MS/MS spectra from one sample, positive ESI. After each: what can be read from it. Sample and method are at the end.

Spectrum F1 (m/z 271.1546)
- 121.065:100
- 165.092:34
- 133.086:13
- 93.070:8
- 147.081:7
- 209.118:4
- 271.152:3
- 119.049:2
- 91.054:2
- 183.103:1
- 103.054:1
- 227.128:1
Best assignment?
Ion formula C14H23O5+; adduct and structure open. (p = 1.00). Retention time: 373 s.
Peak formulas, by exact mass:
93.070 = C7H9+
121.065 = C8H9O+
133.086 = C6H13O3+
147.081 = C10H11O+
165.092 = C10H13O2+
271.152 = precursor

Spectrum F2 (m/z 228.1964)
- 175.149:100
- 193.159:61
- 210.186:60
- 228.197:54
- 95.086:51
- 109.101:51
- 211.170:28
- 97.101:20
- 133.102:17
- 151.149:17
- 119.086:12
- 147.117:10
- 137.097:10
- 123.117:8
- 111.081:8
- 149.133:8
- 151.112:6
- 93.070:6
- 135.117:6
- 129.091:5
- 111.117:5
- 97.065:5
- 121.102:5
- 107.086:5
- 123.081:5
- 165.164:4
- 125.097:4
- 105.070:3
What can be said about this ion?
Ion formula C13H26NO2+; adduct and structure open. Likely class: Fatty Acyls. (p = 1.00). Retention time: 578 s.
Peak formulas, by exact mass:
93.070 = C7H9+
95.086 = C7H11+
97.065 = C6H9O+
97.101 = C7H13+
107.086 = C8H11+
109.101 = C8H13+
111.081 = C7H11O+
111.117 = C8H15+
119.086 = C9H11+
121.102 = C9H13+
123.081 = C8H11O+
123.117 = C9H15+
129.091 = C7H13O2+ (loss of C6H13N)
133.102 = C10H13+ (loss of C3H13NO2)
135.117 = C10H15+ (loss of C3H11NO2)
147.117 = C11H15+ (loss of C2H11NO2)
149.133 = C11H17+ (loss of C2H9NO2)
151.112 = C10H15O+ (loss of C3H11NO)
151.149 = C11H19+ (loss of C2H7NO2)
165.164 = C12H21+ (loss of CH5NO2)
175.149 = C13H19+ (loss of 2 H2O + NH3)
193.159 = C13H21O+ (loss of H2O + NH3)
210.186 = C13H24NO+ (loss of H2O)
211.170 = C13H23O2+ (loss of NH3)
228.197 = precursor

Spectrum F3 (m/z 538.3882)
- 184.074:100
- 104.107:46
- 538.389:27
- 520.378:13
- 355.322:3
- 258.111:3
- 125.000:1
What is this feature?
LPC 19:0, C27H56NO7P, [M+H]+; lysophosphatidylcholine by its class-specific fragments. Retention time: 600 s.
Peak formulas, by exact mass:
104.107 = C5H14NO+
184.074 = C5H15NO4P+
520.378 = C27H55NO6P+ (loss of H2O)
538.389 = precursor

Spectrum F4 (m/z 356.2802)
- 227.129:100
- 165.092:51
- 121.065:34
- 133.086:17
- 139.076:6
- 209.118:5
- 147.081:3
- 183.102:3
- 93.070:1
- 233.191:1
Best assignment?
Ion formula C20H38NO4+; adduct and structure open. Likely class: Benzene and substituted derivatives. (p = 1.00). Retention time: 374 s.
Peak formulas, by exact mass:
121.065 = C8H9O+
139.076 = C8H11O2+
165.092 = C10H13O2+
227.129 = C12H19O4+

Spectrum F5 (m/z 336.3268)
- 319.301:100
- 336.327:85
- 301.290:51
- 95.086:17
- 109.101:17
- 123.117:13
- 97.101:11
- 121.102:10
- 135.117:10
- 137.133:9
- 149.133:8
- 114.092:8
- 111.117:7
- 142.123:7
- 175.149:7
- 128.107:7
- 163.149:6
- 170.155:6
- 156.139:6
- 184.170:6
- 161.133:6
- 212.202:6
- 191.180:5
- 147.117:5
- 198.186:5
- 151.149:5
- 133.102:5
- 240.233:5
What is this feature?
Ion formula C22H42NO+; adduct and structure open. (p = 0.99). Retention time: 718 s.
Peak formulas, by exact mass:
95.086 = C7H11+
97.101 = C7H13+
109.101 = C8H13+
111.117 = C8H15+
114.092 = C6H12NO+
121.102 = C9H13+
123.117 = C9H15+
128.107 = C7H14NO+
133.102 = C10H13+
135.117 = C10H15+
137.133 = C10H17+
142.123 = C8H16NO+
147.117 = C11H15+
149.133 = C11H17+
151.149 = C11H19+
156.139 = C9H18NO+
161.133 = C12H17+
163.149 = C12H19+
170.155 = C10H20NO+
175.149 = C13H19+
184.170 = C11H22NO+
191.180 = C14H23+
198.186 = C12H24NO+
212.202 = C13H26NO+
240.233 = C15H30NO+ (loss of C7H12)
301.290 = C22H37+ (loss of H2O + NH3)
319.301 = C22H39O+ (loss of NH3)
336.327 = precursor

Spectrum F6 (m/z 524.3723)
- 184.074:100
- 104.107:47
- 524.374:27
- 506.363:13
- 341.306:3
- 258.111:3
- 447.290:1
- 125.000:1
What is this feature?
Level 3: LPC 18:0 | C26H54NO7P | [M+H]+. Retention time: 541 s.
Peak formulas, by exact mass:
104.107 = C5H14NO+
184.074 = C5H15NO4P+
506.363 = C26H53NO6P+ (loss of H2O)
524.374 = precursor

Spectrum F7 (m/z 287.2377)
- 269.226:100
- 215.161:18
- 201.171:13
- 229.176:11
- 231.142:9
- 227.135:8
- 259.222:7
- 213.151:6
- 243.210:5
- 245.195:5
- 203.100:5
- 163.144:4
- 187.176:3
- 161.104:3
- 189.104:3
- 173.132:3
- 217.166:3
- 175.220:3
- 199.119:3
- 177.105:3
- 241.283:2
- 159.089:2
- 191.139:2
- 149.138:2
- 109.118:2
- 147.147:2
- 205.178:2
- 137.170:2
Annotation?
Ion formula C20H31O+; adduct and structure open. (p = 0.96). Retention time: 418 s.
Candidates, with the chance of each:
Drostanolone, CC1CC2(C)C(CCC3C4CCC(O)C4(C)CCC32)CC1=O as [M+H-H2O]+ 0.07
CC1CCCC2(C)C1=CCC1C3CCC(=O)C3(C)CCC12 as [M+H]+ 0.03
other 0.90
Peak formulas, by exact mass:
269.226 = C20H29+ (loss of H2O)

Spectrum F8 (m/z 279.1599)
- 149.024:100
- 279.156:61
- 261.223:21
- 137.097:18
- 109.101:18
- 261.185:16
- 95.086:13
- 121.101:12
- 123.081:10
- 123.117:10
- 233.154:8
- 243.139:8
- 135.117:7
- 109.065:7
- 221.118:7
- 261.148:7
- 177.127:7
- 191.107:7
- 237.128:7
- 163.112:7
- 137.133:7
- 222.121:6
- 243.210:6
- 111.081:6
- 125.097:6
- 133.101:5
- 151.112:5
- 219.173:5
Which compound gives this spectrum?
Ion formula C16H23O4+; adduct and structure open. (p = 1.00). Retention time: 288 s.
Peak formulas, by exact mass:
95.086 = C7H11+
109.065 = C7H9O+
109.101 = C8H13+
111.081 = C7H11O+
121.101 = C9H13+
123.081 = C8H11O+
123.117 = C9H15+
125.097 = C8H13O+
133.101 = C10H13+
135.117 = C10H15+
137.097 = C9H13O+
137.133 = C10H17+
149.024 = C8H5O3+
151.112 = C10H15O+
163.112 = C11H15O+
177.127 = C12H17O+
191.107 = C12H15O2+ (loss of C4H8O2)
221.118 = C13H17O3+ (loss of C3H6O)
233.154 = C15H21O2+ (loss of CH2O2)
243.139 = C16H19O2+ (loss of 2 H2O)

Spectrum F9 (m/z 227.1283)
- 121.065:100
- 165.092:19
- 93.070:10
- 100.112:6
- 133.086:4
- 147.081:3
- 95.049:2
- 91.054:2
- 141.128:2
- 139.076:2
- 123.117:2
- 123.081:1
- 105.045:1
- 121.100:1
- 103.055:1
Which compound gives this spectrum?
Ion C12H19O4+, likely [M+H]+ of C12H18O4; structure open. (p = 0.99). Retention time: 379 s.
Candidates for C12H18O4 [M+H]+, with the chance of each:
2-[2-(2-phenoxyethoxy)ethoxy]ethanol, OCCOCCOCCOc1ccccc1 0.24
other 0.76
Peak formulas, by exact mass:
93.070 = C7H9+
121.065 = C8H9O+
165.092 = C10H13O2+ (loss of C2H6O2)

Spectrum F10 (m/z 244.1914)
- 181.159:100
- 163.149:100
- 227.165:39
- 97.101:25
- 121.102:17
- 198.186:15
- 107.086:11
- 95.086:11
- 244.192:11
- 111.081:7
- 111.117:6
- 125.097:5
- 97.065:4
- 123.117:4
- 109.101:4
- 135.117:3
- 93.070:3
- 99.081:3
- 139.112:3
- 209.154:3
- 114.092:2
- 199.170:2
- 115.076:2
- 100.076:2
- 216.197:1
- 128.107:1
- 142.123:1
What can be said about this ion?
Ion formula C13H26NO3+; adduct and structure open. (p = 1.00). Retention time: 611 s.
Peak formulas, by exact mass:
95.086 = C7H11+
97.065 = C6H9O+
97.101 = C7H13+
107.086 = C8H11+
109.101 = C8H13+
111.081 = C7H11O+
111.117 = C8H15+
121.102 = C9H13+
123.117 = C9H15+
125.097 = C8H13O+
163.149 = C12H19+ (loss of CH7NO3)
181.159 = C12H21O+ (loss of CH5NO2)
198.186 = C12H24NO+ (loss of CH2O2)
227.165 = C13H23O3+ (loss of NH3)
244.192 = precursor

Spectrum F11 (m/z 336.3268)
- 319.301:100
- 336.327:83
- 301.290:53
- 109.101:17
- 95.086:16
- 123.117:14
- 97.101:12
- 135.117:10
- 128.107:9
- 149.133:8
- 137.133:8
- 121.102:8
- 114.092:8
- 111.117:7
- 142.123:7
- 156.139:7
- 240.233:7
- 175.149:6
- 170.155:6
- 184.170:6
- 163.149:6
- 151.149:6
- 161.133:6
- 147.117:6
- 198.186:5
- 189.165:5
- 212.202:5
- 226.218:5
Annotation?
Ion formula C22H42NO+; adduct and structure open. (p = 0.99). Retention time: 709 s.
Peak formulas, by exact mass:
95.086 = C7H11+
97.101 = C7H13+
109.101 = C8H13+
111.117 = C8H15+
114.092 = C6H12NO+
121.102 = C9H13+
123.117 = C9H15+
128.107 = C7H14NO+
135.117 = C10H15+
137.133 = C10H17+
142.123 = C8H16NO+
147.117 = C11H15+
149.133 = C11H17+
151.149 = C11H19+
156.139 = C9H18NO+
161.133 = C12H17+
163.149 = C12H19+
170.155 = C10H20NO+
175.149 = C13H19+
184.170 = C11H22NO+
198.186 = C12H24NO+
212.202 = C13H26NO+
226.218 = C14H28NO+
240.233 = C15H30NO+ (loss of C7H12)
301.290 = C22H37+ (loss of H2O + NH3)
319.301 = C22H39O+ (loss of NH3)
336.327 = precursor

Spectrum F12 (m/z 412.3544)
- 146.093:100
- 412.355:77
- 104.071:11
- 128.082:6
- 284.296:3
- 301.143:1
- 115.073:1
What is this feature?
Ion C23H46N3O3+, likely [M+H]+ of C23H45N3O3; structure open. (p = 0.97). Retention time: 727 s.
Candidates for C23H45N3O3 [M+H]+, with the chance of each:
CCCCCCCCCCCCCCCCCC(=O)NC(=N)N(C)CC(=O)OC (in silico) 0.13
CCCCCCCCCCCCCCCCCC(=O)N(CCCC(=O)O)C(=N)N (in silico) 0.03
other 0.84
Peak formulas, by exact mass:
104.071 = C4H10NO2+
128.082 = C5H10N3O+
146.093 = C5H12N3O2+
412.355 = precursor

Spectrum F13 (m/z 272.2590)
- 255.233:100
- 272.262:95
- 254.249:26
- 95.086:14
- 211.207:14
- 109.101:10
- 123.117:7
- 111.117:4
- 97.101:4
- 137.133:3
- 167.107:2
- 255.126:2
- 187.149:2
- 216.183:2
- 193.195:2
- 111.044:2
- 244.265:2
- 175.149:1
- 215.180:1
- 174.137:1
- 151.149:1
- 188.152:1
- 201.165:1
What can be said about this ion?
C16H33NO2, [M+H]+: Myristoyl Ethanolamide or an isomer (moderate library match). CCCCCCCCCCCCCC(=O)NCCO In shorthand, NAE 14:0. Branching and double-bond position are not determined by this spectrum. Retention time: 432 s.
Peak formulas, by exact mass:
95.086 = C7H11+
97.101 = C7H13+
109.101 = C8H13+
111.117 = C8H15+
123.117 = C9H15+
211.207 = C14H27O+ (loss of C2H7NO)
254.249 = C16H32NO+ (loss of H2O)
255.233 = C16H31O2+ (loss of NH3)
272.262 = precursor

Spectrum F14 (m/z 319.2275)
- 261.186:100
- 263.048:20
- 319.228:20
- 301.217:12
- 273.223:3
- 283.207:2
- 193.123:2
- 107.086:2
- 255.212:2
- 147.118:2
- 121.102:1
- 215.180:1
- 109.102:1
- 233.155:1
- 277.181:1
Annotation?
Ion formula C20H31O3+; adduct and structure open. (p = 1.00). Retention time: 308 s.
Peak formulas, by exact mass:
261.186 = C17H25O2+ (loss of C3H6O)
301.217 = C20H29O2+ (loss of H2O)
319.228 = precursor

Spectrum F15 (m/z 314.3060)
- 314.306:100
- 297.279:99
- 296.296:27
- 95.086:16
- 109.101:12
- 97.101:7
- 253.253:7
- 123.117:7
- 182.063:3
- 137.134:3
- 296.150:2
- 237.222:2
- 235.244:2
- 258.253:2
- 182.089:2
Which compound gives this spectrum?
Putatively Heptadecanoyl Ethanolamide (C19H39NO2, [M+H]+): CCCCCCCCCCCCCCCCC(=O)NCCO Shorthand NAE 17:0. The spectrum does not place double bonds or branches. Retention time: 587 s.
Peak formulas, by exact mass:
95.086 = C7H11+
97.101 = C7H13+
109.101 = C8H13+
123.117 = C9H15+
253.253 = C17H33O+ (loss of C2H7NO)
296.296 = C19H38NO+ (loss of H2O)
297.279 = C19H37O2+ (loss of NH3)
314.306 = precursor

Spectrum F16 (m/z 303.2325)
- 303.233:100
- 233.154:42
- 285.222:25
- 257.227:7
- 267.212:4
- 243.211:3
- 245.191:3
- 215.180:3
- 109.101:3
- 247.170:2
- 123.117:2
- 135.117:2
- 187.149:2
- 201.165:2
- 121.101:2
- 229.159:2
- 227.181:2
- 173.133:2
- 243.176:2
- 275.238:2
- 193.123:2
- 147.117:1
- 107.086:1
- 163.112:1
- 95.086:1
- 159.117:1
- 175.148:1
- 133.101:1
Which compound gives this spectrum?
Ion formula C20H31O2+; adduct and structure open. (p = 1.00). Retention time: 367 s.
Peak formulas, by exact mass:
109.101 = C8H13+
121.101 = C9H13+
123.117 = C9H15+
135.117 = C10H15+
173.133 = C13H17+
187.149 = C14H19+
201.165 = C15H21+
215.180 = C16H23+ (loss of C4H8O2)
227.181 = C17H23+ (loss of C3H8O2)
229.159 = C16H21O+ (loss of C4H10O)
233.154 = C15H21O2+ (loss of C5H10)
243.211 = C18H27+ (loss of C2H4O2)
245.191 = C17H25O+ (loss of C3H6O)
247.170 = C16H23O2+ (loss of C4H8)
257.227 = C19H29+ (loss of CH2O2)
267.212 = C20H27+ (loss of 2 H2O)
285.222 = C20H29O+ (loss of H2O)
303.233 = precursor

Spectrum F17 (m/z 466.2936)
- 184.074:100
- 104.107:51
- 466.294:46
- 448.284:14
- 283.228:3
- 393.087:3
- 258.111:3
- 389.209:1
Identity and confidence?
Level 3: LPC 14:1 | C22H44NO7P | [M+H]+. Retention time: 305 s.
Peak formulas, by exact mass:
104.107 = C5H14NO+
184.074 = C5H15NO4P+
448.284 = C22H43NO6P+ (loss of H2O)
466.294 = precursor

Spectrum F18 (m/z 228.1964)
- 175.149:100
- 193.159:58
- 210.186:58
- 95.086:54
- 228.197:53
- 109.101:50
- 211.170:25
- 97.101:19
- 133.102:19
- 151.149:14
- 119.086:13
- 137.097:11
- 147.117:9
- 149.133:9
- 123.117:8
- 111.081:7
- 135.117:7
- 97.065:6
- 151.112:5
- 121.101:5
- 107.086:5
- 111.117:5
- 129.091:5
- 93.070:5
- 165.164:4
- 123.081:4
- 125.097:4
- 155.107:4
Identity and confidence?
Ion formula C13H26NO2+; adduct and structure open. (p = 1.00). Retention time: 610 s.
Peak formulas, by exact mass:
93.070 = C7H9+
95.086 = C7H11+
97.065 = C6H9O+
97.101 = C7H13+
107.086 = C8H11+
109.101 = C8H13+
111.081 = C7H11O+
111.117 = C8H15+
119.086 = C9H11+
121.101 = C9H13+
123.117 = C9H15+
129.091 = C7H13O2+ (loss of C6H13N)
133.102 = C10H13+ (loss of C3H13NO2)
135.117 = C10H15+ (loss of C3H11NO2)
147.117 = C11H15+ (loss of C2H11NO2)
149.133 = C11H17+ (loss of C2H9NO2)
151.112 = C10H15O+ (loss of C3H11NO)
151.149 = C11H19+ (loss of C2H7NO2)
165.164 = C12H21+ (loss of CH5NO2)
175.149 = C13H19+ (loss of 2 H2O + NH3)
193.159 = C13H21O+ (loss of H2O + NH3)
210.186 = C13H24NO+ (loss of H2O)
211.170 = C13H23O2+ (loss of NH3)
228.197 = precursor

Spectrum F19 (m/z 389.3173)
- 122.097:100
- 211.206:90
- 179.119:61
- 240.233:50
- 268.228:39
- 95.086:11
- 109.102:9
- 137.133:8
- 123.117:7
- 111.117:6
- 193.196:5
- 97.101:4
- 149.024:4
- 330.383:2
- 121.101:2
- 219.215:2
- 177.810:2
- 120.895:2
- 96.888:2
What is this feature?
Ion C24H41N2O2+, likely [M+H]+ of C24H40N2O2; structure open. (p = 0.97). Retention time: 518 s.
Peak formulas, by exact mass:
95.086 = C7H11+
97.101 = C7H13+
109.102 = C8H13+
111.117 = C8H15+
122.097 = C8H12N+
123.117 = C9H15+
137.133 = C10H17+
179.119 = C10H15N2O+
193.196 = C14H25+
211.206 = C14H27O+
240.233 = C15H30NO+
268.228 = C16H30NO2+

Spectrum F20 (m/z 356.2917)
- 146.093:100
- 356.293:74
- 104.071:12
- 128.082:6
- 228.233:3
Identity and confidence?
Ion C19H38N3O3+, likely [M+H]+ of C19H37N3O3; structure open. (p = 0.98). Retention time: 483 s.
Candidates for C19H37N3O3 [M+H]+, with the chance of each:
CCCCCCCCCCCCCC(=O)NC(=N)N(C)CC(=O)OC (in silico) 0.15
other 0.85
Peak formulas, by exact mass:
104.071 = C4H10NO2+
128.082 = C5H10N3O+
146.093 = C5H12N3O2+
356.293 = precursor

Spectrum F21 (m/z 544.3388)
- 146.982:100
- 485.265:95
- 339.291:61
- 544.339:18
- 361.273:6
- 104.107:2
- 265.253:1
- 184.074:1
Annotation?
Ion C26H52NNaO7P+, likely [M+Na]+ of C26H52NO7P; structure open. (p = 0.99). Retention time: 441 s.
Peak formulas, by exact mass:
146.982 = C2H5NaO4P+
339.291 = C21H39O3+
361.273 = C21H38NaO3+
485.265 = C23H43NaO7P+ (loss of C3H9N)
544.339 = precursor

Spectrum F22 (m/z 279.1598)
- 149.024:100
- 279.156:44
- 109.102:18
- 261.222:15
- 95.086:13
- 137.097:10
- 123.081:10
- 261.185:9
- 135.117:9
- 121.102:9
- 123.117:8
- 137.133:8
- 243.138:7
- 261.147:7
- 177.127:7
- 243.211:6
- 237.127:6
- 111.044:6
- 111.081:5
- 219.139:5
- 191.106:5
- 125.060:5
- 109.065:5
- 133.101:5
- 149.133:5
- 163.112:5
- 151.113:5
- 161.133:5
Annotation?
Ion C16H23O4+, likely [M+H]+ of C16H22O4; structure open. (p = 1.00). Retention time: 296 s.
Candidates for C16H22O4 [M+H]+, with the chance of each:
Dibutyl phthalate, CCCCOC(=O)c1ccccc1C(=O)OCCCC 0.30
MEHP, CCCCC(CC)COC(=O)c1ccccc1C(=O)O 0.06
Octyl hydrogen phthalate, CCCCCCCCOC(=O)c1ccccc1C(=O)O 0.06
Diisobutyl phthalate, CC(C)COC(=O)c1ccccc1C(=O)OCC(C)C 0.04
other 0.54
Peak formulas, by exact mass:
95.086 = C7H11+
109.065 = C7H9O+
109.102 = C8H13+
111.044 = C6H7O2+
111.081 = C7H11O+
121.102 = C9H13+
123.081 = C8H11O+
123.117 = C9H15+
125.060 = C7H9O2+
133.101 = C10H13+
135.117 = C10H15+
137.097 = C9H13O+
137.133 = C10H17+
149.024 = C8H5O3+
149.133 = C11H17+
151.113 = C10H15O+
161.133 = C12H17+
163.112 = C11H15O+
219.139 = C14H19O2+ (loss of C2H4O2)
243.138 = C16H19O2+ (loss of 2 H2O)

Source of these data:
Instrument: LTQ Velos ETD
Preparation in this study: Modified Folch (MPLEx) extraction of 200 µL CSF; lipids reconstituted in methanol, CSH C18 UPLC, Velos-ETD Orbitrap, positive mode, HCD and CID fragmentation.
Method: lipidomics LC-MS/MS positive mode
Run type: pooled QC
Study: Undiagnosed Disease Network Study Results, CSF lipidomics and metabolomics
